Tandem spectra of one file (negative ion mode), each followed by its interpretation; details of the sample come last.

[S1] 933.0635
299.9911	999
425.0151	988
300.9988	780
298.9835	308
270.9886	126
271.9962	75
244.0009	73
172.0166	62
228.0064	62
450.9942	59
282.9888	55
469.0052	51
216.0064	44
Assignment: Likely formula C41H26O26 ([M-H]-, ion C41H25O26-). Class: Tannins. Confidence 0.97. Collision energy 27.5.
Structure candidates for C41H26O26 [M-H]-, most likely first: O=C(OC1OC2COC(=O)c3cc(O)c(O)c(O)c3-c3c(cc(O)c(O)c3O)C(=O)OC2C(O)C1O)c1cc(O)c(O)c(O)c1Oc1cc2c(=O)oc3c(O)c(O)cc4c(=O)oc(c1O)c2c34: 8%; O=C1Oc2cc3c(c(O)c2O)-c2c(cc(O)c(O)c2O)C(=O)OC2C(O)OC4COC(=O)c5cc(c(O)c(O)c5-c5c(cc(O)c(O)c5O)C(=O)OC4C2OC3=O)Oc2c1cc(O)c(O)c2O: 4%; Alnusiin, O=C1OCC2OC(O)C3OC(=O)c4cc(O)c(O)c(O)c4-c4c(cc(O)c(O)c4O)C(=O)OC3C2OC(=O)c2cc(O)c(O)c3oc(=O)c4cc(O)c(c(O)c4c23)Oc2c1cc(O)c(O)c2O: 3%; not listed: 85%

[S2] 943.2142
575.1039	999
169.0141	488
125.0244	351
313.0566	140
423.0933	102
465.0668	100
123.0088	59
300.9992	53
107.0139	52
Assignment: Composition C43H43O24-; not identified further. Confidence 0.91. Collision energy 27.5.
Assigned peaks: 125.0244 = C6H5O3-; 169.0141 = C7H5O5-; 313.0566 = C13H13O9-; 423.0933 = C19H19O11-; 465.0668 = C20H17O13-; 575.1039 = C26H23O15-

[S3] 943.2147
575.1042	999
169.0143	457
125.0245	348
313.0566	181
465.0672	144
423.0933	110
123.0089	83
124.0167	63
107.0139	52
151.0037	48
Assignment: Composition C43H43O24-; not identified further. Confidence 0.91. Collision energy 27.5.
Assigned peaks: 125.0245 = C6H5O3-; 169.0143 = C7H5O5-; 313.0566 = C13H13O9-; 423.0933 = C19H19O11-; 465.0672 = C20H17O13-; 575.1042 = C26H23O15-

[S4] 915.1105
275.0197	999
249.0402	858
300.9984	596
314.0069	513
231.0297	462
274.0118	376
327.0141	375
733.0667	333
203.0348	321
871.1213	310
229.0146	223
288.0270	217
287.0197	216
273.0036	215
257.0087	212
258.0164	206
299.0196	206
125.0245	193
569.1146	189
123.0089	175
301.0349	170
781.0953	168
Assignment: Likely formula C39H32O26 ([M-H]-, ion C39H31O26-). Class: Tannins. Confidence 0.96. Collision energy 27.5.
Assigned peaks: 125.0245 = C6H5O3-; 203.0348 = C11H7O4-; 231.0297 = C12H7O5-; 249.0402 = C12H9O6-; 275.0197 = C13H7O7-; 288.0270 = C14H8O7-•; 301.0349 = C15H9O7-; 733.0667 = C34H21O19-; 871.1213 = C38H31O24-

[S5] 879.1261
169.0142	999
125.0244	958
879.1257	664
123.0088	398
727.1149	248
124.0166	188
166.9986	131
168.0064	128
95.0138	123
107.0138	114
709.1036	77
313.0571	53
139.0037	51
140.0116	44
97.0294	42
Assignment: Likely formula C40H32O23 ([M-H]-, ion C40H31O23-). Confidence 0.99. Collision energy 27.5.
Assigned peaks: 95.0138 = C5H3O2-; 97.0294 = C5H5O2-; 124.0166 = C6H4O3-•; 125.0244 = C6H5O3-; 168.0064 = C7H4O5-•; 169.0142 = C7H5O5-; 313.0571 = C13H13O9-; 709.1036 = C33H25O18-; 727.1149 = C33H27O19-; 879.1257 = precursor
Structure candidates for C40H32O23 [M-H]-, most likely first: O=C(OCC1OC(Oc2ccc(O)cc2)C(OC(=O)c2cc(O)c(O)c(O)c2)C(OC(=O)c2cc(O)c(O)c(O)c2)C1OC(=O)c1cc(O)c(O)c(O)c1)c1cc(O)c(O)c(O)c1 (in silico): 19%; O=C(OCC1OC(c2c(O)cc(O)c(C(=O)c3ccc(O)c(O)c3)c2O)C(OC(=O)c2cc(O)c(O)c(O)c2)C(OC(=O)c2cc(O)c(O)c(O)c2)C1O)c1cc(O)c(O)c(O)c1: 7%; O=C(OC1C(CO)OC(c2c(O)cc(O)c(C(=O)c3ccc(O)c(O)c3)c2O)C(OC(=O)c2cc(O)c(O)c(O)c2)C1OC(=O)c1cc(O)c(O)c(O)c1)c1cc(O)c(O)c(O)c1: 5%; not listed: 69%

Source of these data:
Organism listed for the study: Bergenia purpurascens
Acquired on: Q Exactive
Dataset: Reference metabolome of Bergenia purpurascens, several tissues, redundant spectra removed
